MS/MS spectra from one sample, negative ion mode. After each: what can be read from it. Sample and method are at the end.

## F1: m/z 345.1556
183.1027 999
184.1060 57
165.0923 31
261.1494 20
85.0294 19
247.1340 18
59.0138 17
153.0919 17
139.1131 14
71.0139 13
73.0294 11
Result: Ion formula C16H25O8-; adduct and structure open. Confidence 1.00. CE 27.5.

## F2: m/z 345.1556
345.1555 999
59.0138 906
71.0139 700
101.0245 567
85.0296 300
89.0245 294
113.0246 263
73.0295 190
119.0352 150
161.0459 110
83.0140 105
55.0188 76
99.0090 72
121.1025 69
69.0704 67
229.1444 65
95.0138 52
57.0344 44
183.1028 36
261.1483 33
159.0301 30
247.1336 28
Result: Ion C16H25O8-, likely [M-H]- of C16H26O8; structure open. Confidence 0.99. CE 27.5.

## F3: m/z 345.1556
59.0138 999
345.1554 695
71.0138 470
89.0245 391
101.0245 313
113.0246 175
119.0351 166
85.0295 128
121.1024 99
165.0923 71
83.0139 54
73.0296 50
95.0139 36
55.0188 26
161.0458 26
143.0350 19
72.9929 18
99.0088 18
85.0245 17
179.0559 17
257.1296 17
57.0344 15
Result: Ion C16H25O8-, likely [M-H]- of C16H26O8; structure open. Confidence 0.99. CE 27.5.

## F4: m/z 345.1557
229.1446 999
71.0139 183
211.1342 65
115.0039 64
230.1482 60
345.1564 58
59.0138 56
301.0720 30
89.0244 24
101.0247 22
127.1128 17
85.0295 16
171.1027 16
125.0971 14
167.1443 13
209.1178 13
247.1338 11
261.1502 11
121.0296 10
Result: Ion formula C16H25O8-; adduct and structure open. Confidence 0.99. CE 27.5.

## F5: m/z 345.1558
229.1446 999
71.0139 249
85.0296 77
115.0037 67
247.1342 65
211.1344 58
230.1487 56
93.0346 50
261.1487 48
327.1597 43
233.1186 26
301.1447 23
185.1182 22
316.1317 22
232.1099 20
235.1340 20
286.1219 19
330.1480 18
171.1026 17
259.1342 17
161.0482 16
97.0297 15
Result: Ion C16H25O8-, likely [M-H]- of C16H26O8; structure open. Confidence 0.97. CE 27.5.

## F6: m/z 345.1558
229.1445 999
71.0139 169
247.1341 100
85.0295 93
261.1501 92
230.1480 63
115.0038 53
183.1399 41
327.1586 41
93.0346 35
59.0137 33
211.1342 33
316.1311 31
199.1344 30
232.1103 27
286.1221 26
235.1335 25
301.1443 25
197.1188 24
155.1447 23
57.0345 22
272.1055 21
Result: Ion C16H25O8-, likely [M-H]- of C16H26O8; structure open. Confidence 0.95. CE 27.5.

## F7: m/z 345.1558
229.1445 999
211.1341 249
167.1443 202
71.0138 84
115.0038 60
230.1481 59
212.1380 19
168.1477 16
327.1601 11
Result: Ion formula C16H25O8-; adduct and structure open. Confidence 0.99. CE 27.5.

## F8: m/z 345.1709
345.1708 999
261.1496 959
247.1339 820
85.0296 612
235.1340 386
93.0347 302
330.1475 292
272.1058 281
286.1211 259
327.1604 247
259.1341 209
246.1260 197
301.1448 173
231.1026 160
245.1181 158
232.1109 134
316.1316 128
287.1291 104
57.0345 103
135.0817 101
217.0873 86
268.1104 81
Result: Ion formula C20H25O5-; adduct and structure open. Confidence 1.00. CE 27.5.

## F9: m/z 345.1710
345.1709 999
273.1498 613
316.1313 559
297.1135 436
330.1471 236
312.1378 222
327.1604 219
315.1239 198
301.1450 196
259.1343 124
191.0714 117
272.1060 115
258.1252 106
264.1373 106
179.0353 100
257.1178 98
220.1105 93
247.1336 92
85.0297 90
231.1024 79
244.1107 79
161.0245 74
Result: Ion formula C20H25O5-; adduct and structure open. Confidence 1.00. CE 27.5.

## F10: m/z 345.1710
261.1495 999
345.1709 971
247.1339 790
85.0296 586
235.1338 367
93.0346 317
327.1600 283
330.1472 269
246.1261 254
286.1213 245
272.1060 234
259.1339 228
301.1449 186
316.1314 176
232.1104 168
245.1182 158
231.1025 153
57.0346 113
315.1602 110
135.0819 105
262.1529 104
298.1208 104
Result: Ion formula C20H25O5-; adduct and structure open. Confidence 1.00. CE 27.5.

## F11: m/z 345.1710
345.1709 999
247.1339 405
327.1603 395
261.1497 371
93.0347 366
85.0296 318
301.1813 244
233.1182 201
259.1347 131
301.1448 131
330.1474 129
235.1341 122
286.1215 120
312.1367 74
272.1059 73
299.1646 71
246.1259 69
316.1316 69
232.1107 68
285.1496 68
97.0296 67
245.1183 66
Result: Ion formula C20H25O5-; adduct and structure open. Confidence 1.00. CE 27.5.

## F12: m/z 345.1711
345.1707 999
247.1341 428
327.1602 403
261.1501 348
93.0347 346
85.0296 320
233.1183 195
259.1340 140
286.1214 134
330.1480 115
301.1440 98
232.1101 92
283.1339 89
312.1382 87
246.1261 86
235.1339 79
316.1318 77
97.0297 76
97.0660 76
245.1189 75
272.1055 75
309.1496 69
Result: Ion formula C20H25O5-; adduct and structure open. Confidence 1.00. CE 27.5.

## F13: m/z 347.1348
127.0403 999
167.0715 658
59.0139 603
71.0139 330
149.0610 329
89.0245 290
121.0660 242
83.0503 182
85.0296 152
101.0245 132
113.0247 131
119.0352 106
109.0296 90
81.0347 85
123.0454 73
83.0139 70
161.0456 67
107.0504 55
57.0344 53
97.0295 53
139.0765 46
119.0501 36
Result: Ion formula C15H23O9-; adduct and structure open. Confidence 1.00. CE 27.5.

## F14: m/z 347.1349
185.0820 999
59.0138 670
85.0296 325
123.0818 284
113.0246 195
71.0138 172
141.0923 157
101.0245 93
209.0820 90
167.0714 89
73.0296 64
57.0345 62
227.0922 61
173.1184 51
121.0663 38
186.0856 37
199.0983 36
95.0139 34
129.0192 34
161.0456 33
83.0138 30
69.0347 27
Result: Ion formula C15H23O9-; adduct and structure open. Confidence 1.00. CE 27.5.

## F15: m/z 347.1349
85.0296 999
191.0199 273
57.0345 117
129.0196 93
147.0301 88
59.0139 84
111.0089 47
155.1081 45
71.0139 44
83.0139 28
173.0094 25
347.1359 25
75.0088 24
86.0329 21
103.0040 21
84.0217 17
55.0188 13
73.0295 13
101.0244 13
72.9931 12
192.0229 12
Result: Ion formula C15H23O9-; adduct and structure open. Confidence 0.99. CE 27.5.

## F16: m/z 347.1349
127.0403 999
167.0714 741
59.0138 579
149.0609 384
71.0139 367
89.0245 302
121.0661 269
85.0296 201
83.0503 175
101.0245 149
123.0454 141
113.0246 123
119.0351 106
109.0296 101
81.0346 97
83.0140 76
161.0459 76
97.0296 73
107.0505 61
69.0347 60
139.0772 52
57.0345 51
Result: Ion formula C15H23O9-; adduct and structure open. Confidence 1.00. CE 27.5.

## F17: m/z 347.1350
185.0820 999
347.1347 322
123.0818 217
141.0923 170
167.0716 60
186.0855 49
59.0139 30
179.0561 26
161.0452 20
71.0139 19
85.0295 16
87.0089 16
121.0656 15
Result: Ion formula C15H23O9-; adduct and structure open. Confidence 1.00. CE 27.5.

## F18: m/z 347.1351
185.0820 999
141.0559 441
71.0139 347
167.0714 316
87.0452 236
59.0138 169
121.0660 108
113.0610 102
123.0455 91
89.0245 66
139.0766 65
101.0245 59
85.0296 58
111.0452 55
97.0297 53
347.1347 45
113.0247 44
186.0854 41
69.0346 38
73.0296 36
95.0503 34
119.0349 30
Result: Ion C15H23O9-, likely [M-H]- of C15H24O9; structure open. Likely class: Prenol lipids. Confidence 0.98. CE 27.5.

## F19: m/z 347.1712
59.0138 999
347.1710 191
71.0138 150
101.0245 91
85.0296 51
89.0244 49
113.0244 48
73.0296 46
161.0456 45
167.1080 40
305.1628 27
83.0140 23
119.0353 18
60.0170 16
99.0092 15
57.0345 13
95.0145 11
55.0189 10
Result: Ion formula C16H27O8-; adduct and structure open. Confidence 1.00. CE 27.5.

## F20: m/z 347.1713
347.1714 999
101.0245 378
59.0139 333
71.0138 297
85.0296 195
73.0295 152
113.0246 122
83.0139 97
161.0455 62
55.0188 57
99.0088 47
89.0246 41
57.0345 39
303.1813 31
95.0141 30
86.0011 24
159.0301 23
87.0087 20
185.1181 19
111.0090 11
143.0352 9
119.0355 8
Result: Ion C16H27O8-, likely [M-H]- of C16H28O8; structure open. Confidence 0.96. CE 27.5.

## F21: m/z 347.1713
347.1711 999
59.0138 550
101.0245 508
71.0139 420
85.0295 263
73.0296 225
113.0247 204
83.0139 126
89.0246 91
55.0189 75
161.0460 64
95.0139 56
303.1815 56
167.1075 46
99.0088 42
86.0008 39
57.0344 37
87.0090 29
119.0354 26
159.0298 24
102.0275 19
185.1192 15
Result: Ion C16H27O8-, likely [M-H]- of C16H28O8; structure open. Confidence 0.96. CE 27.5.

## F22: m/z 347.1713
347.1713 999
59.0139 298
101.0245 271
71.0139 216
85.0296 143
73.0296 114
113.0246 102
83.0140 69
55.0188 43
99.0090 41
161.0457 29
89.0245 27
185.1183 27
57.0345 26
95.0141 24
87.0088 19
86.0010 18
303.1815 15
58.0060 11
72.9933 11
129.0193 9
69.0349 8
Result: Ion C16H27O8-, likely [M-H]- of C16H28O8; structure open. Confidence 0.96. CE 27.5.

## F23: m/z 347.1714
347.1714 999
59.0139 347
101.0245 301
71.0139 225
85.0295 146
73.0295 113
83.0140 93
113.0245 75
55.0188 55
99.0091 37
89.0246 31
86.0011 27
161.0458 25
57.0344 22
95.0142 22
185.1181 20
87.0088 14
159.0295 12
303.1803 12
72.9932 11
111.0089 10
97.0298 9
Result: Ion C16H27O8-, likely [M-H]- of C16H28O8; structure open. Confidence 0.96. CE 27.5.

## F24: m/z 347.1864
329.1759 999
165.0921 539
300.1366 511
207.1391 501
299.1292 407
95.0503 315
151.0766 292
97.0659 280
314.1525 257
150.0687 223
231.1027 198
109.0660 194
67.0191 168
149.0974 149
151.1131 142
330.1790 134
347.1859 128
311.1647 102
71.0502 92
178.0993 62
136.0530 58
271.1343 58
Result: Ion formula C20H27O5-; adduct and structure open. Confidence 1.00. CE 27.5.

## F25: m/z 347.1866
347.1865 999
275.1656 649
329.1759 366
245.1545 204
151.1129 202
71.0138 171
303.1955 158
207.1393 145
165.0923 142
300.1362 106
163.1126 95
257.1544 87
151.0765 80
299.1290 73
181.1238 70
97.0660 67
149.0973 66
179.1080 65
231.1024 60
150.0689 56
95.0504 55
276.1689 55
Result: Ion formula C20H27O5-; adduct and structure open. Confidence 1.00. CE 27.5.

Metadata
Organism listed for the study: Leonurus japonicus
Acquired on: Q Exactive
Data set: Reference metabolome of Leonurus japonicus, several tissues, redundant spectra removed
